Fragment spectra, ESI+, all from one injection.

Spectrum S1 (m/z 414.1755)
57.0706 12 C4H9+
65.9791 5
74.0969 100
103.0397 6 C4H7O3+
153.0909 5 C9H13O2+
215.1076 5 C14H15O2+ (C5H13NO7 lost)
217.1226 6 C14H17O2+ (C5H11NO7 lost)
258.9184 5
269.1200 6
287.1263 7
305.1387 10 C17H21O5+ (C2H7NO4 lost)
315.1234 7 C18H19O5+ (CH9NO4 lost)
333.1322 11
361.1256 9
379.1383 10
414.1696 7
Interpretation: Composition C19H28NO9+; not identified further. RT 4.1 min.

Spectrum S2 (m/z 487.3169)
57.0706 14 C4H9+
67.0549 6 C5H7+
74.0970 91 C4H12N+
75.1002 9
93.0705 7 C7H9+
95.0861 6 C7H11+
105.0703 5 C8H9+
114.0913 5 C6H12NO+
119.0858 6 C9H11+
121.1011 6 C9H13+
123.0805 7 C8H11O+
133.1022 5 C10H13+
137.0593 5 C8H9O2+
138.0920 5 C8H12NO+
147.1165 5 C11H15+
152.1072 22 C9H14NO+
157.1001 5
171.1168 5 C13H15+
201.0919 6 C13H13O2+
218.0527 16
218.0793 18
285.1957 8
303.2063 18
303.3237 8
441.3094 9
451.2965 11 C28H39N2O3+ (2 H2O lost)
469.3075 42 C28H41N2O4+ (H2O lost)
487.3159 100 C28H43N2O5+ (precursor)
Interpretation: Composition C28H43N2O5+; not identified further. RT 5.1 min.

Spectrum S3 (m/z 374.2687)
57.0706 3 C4H9+
74.0970 26 C4H12N+
83.0496 1 C5H7O+
93.0706 2 C7H9+
95.0862 1 C7H11+
107.0861 1 C8H11+
109.1013 1 C8H13+
143.1873 1
145.1007 1 C11H13+
157.1015 2 C12H13+
162.0933 1
173.0964 2 C12H13O+
199.1117 1 C14H15O+ (C9H21NO2 lost)
204.1744 2 C14H22N+ (C9H14O3 lost)
206.1183 4 C12H16NO2+ (C11H20O lost)
218.1860 2
218.2114 4 C12H28NO2+ (C11H8O lost)
247.1341 1 C15H19O3+ (C8H17N lost)
275.1292 1
282.1551 1
293.1028 2
293.1394 1
303.3254 2
311.1507 1
321.1341 1
338.2487 2 C23H32NO+ (2 H2O lost)
356.1125 1
356.1550 1
356.2587 19 C23H34NO2+ (H2O lost)
374.2711 100 C23H36NO3+ (precursor)
Interpretation: Composition C23H36NO3+; not identified further. RT 4.5 min.

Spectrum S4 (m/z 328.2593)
74.0970 12 C4H12N+
114.0916 100 C6H12NO+
131.1180 8 C6H15N2O+ (C11H19NO2 lost)
227.1754 10 C12H23N2O2+ (C5H11NO lost)
244.2017 6 C12H26N3O2+ (C5H8O lost)
Interpretation: Ion C17H34N3O3+, likely [M+H]+ of C17H33N3O3; structure open. Likely class: Fatty Acyls. RT 4.1 min.
Chance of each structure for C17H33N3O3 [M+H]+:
- CCCCC(=O)NCCCCCC(=O)NCCCCCC(N)=O (in silico) 15%
- something else 85%

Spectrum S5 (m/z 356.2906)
57.0706 10 C4H9+
72.0450 5 C3H6NO+
74.0970 100 C4H12N+
88.1122 7 C5H14N+
100.1122 10 C6H14N+
142.1225 38 C8H16NO+
159.1485 6
170.1542 33 C10H20NO+ (C9H18N2O2 lost)
198.1490 43 C11H20NO2+ (C8H18N2O lost)
210.1479 8
229.0843 4
269.1853 8
275.1270 7
293.1373 5
303.3340 7
321.1304 4
339.1427 5
Interpretation: Ion C19H38N3O3+, likely [M+H]+ of C19H37N3O3; structure open. RT 5.5 min.

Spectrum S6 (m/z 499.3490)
55.0550 5 C4H7+
57.0707 7 C4H9+
69.0706 14 C5H9+
74.0970 58 C4H12N+
75.1003 7
83.0862 7 C6H11+
96.0811 22 C6H10N+
97.0651 7 C6H9O+
100.0761 5 C5H10NO+
100.1124 32 C6H14N+
111.0444 10 C6H7O2+
114.0916 49 C6H12NO+
128.0709 15 C6H10NO2+
129.0913 31 C7H13O2+
140.0708 10 C7H10NO2+
178.1229 5 C11H16NO+
182.1541 34 C11H20NO+
206.1172 12 C12H16NO2+
209.1646 15 C12H21N2O+
210.1489 100 C12H20NO2+
210.1709 8
217.9803 20
218.0055 7
224.1286 30 C12H18NO3+
227.1757 17 C12H23N2O2+
228.1593 17 C12H22NO3+
244.2015 11 C12H26N3O2+
256.1542 25 C13H22NO4+
303.3174 4
336.2289 5 C18H30N3O3+ (C7H17NO3 lost)
337.2123 13 C18H29N2O4+ (C7H18N2O2 lost)
354.2393 6 C18H32N3O4+ (C7H15NO2 lost)
355.2601 18 C19H35N2O4+ (C6H12N2O2 lost)
372.2868 17 C19H38N3O4+ (C6H9NO2 lost)
482.3205 11
499.3487 7 C25H47N4O6+ (precursor)
Interpretation: Composition C25H47N4O6+; not identified further. Likely class: Fatty Acyls. RT 4.7 min.

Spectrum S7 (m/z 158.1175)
55.9351 14
67.0548 6 C5H7+ (C3H9NO2 lost)
69.0704 6 C5H9+ (C3H7NO2 lost)
72.0814 4 C4H10N+ (C4H6O2 lost)
95.0859 100 C7H11+ (CH5NO2 lost)
97.0080 7
106.9920 6
113.0600 6 C6H9O2+ (C2H7N lost)
125.0026 21
128.9508 11
135.9454 5
141.0911 7 C8H13O2+ (NH3 lost)
146.9609 9
153.9561 7
Interpretation: Composition C8H16NO2+; not identified further. RT 4.0 min.

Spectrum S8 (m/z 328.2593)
71.0861 8 C5H11+
74.0970 5 C4H12N+
85.0653 4 C5H9O+
88.1126 14 C5H14N+
96.0812 12 C6H10N+
114.0916 100 C6H12NO+
131.1180 8 C6H15N2O+ (C11H19NO2 lost)
170.1539 61 C10H20NO+ (C7H14N2O2 lost)
198.1488 91 C11H20NO2+ (C6H14N2O lost)
206.1175 6
224.1283 10
241.1546 15 C12H21N2O3+ (C5H13N lost)
328.2610 13 C17H34N3O3+ (precursor)
Interpretation: Composition C17H34N3O3+; not identified further. RT 4.7 min.

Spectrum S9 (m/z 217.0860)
79.0550 5 C6H7+ (C7H6O3 lost)
91.0548 8 C7H7+ (C6H6O3 lost)
105.0700 12 C8H9+ (C5H4O3 lost)
107.0496 7 C7H7O+ (C6H6O2 lost)
111.0441 5 C6H7O2+ (C7H6O lost)
117.0703 6 C9H9+ (C4H4O3 lost)
119.0858 8 C9H11+ (C4H2O3 lost)
128.0621 10 C10H8+•
129.0702 12 C10H9+ (C3H4O3 lost)
131.0857 15 C10H11+ (C3H2O3 lost)
133.0649 6 C9H9O+ (C4H4O2 lost)
133.1014 10 C10H13+ (C3O3 lost)
143.0854 29 C11H11+ (C2H2O3 lost)
145.0650 8 C10H9O+ (C3H4O2 lost)
145.1014 16 C11H13+ (C2O3 lost)
147.0805 16 C10H11O+ (C3H2O2 lost)
155.0700 9
156.0932 9
157.1014 20
158.0728 8
159.0803 9 C11H11O+ (C2H2O2 lost)
161.0603 19 C10H9O2+ (C3H4O lost)
161.0963 32 C11H13O+ (C2O2 lost)
171.0804 92 C12H11O+ (CH2O2 lost)
171.1165 46
173.0811 6
173.0959 8 C12H13O+ (CO2 lost)
173.1322 5
175.0748 11 C11H11O2+ (C2H2O lost)
175.1118 11
189.0912 100 C12H13O2+ (CO lost)
189.1268 12
199.0754 25 C13H11O2+ (H2O lost)
199.1115 9
199.1498 5
217.0839 41 C13H13O3+ (precursor)
Interpretation: Composition C13H13O3+; not identified further. RT 4.9 min.

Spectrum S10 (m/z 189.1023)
68.0500 5 C4H6N+ (C7H7NO lost)
79.0547 10 C6H7+ (C5H6N2O lost)
91.0547 12 C7H7+ (C4H6N2O lost)
93.0703 4 C7H9+ (C4H4N2O lost)
105.0703 25 C8H9+ (C3H4N2O lost)
115.0546 7 C9H7+ (C2H6N2O lost)
117.0703 7 C9H9+ (C2H4N2O lost)
119.0858 92 C9H11+ (C2H2N2O lost)
122.0602 5 C7H8NO+ (C4H5N lost)
128.0621 5
129.0701 5 C10H9+ (CH4N2O lost)
130.9419 4
131.0859 6 C10H11+ (CH2N2O lost)
133.0651 11 C9H9O+ (C2H4N2 lost)
133.1015 19 C10H13+ (CN2O lost)
143.0856 31
144.0808 10 C10H10N+ (CH3NO lost)
145.0660 6 C10H9O+ (CH4N2 lost)
145.1015 19
147.0809 19 C10H11O+ (CH2N2 lost)
147.1169 10
148.0214 5
156.0943 6
161.0597 13
161.0961 34
161.1324 8
162.0913 49 C10H12NO+ (HCN lost)
165.9817 4
171.0807 13
171.1166 9
172.0757 76 C11H10NO+ (NH3 lost)
174.0676 4
174.1040 7
189.1022 100 C11H13N2O+ (precursor)
Interpretation: Composition C11H13N2O+; not identified further. RT 4.4 min.

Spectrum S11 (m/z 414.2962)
57.0707 8 C4H9+
74.0970 100 C4H12N+
83.0860 4 C6H11+
88.1124 6 C5H14N+
100.0397 12 C4H6NO2+
100.1125 5 C6H14N+
170.1541 24 C10H20NO+
182.1176 19 C10H16NO2+
198.1489 31 C11H20NO2+
200.1281 5 C10H18NO3+
210.1484 7 C12H20NO2+
309.1800 7
396.2842 7
Interpretation: Tentative composition C21H40N3O5+. RT 5.4 min.

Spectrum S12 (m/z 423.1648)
69.0342 11 C4H5O+
74.0970 77
75.1003 15
80.0550 14
83.0498 12 C5H7O+
89.0602 100 C4H9O2+
102.0679 15
109.0652 15 C7H9O+
123.0806 12 C8H11O+
131.0857 10 C10H11+
133.0860 45 C6H13O3+
133.1012 15 C10H13+
135.0804 12 C9H11O+
145.1018 10 C11H13+
161.0955 14 C11H13O+
177.0914 13 C11H13O2+
185.0965 12 C13H13O+
187.1119 12 C13H15O+
211.1115 12 C15H15O+
213.0913 11 C14H13O2+
215.1065 12 C14H15O2+
217.0854 11
225.1272 11 C16H17O+ (C5H10O8 lost)
227.1067 12 C15H15O2+ (C6H12O7 lost)
229.1229 11 C15H17O2+ (C6H10O7 lost)
241.1229 10 C16H17O2+ (C5H10O7 lost)
253.1219 14 C17H17O2+ (C4H10O7 lost)
285.1123 15 C17H17O4+ (C4H10O5 lost)
295.1332 12 C19H19O3+ (C2H8O6 lost)
299.1273 11
313.1442 18 C19H21O4+ (C2H6O5 lost)
341.1368 15
359.1484 11
387.1452 11 C21H23O7+ (2 H2O lost)
405.1542 16 C21H25O8+ (H2O lost)
423.1638 18 C21H27O9+ (precursor)
Interpretation: Ion C21H27O9+, likely [M+H]+ of C21H26O9; structure open. RT 4.6 min.

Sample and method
Source given for the study: environmental samples
MS platform: Q Exactive
Method: LC-MS/MS positive mode, Q Exactive
Material: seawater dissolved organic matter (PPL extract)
Setting: shipboard incubation experiment
Dataset: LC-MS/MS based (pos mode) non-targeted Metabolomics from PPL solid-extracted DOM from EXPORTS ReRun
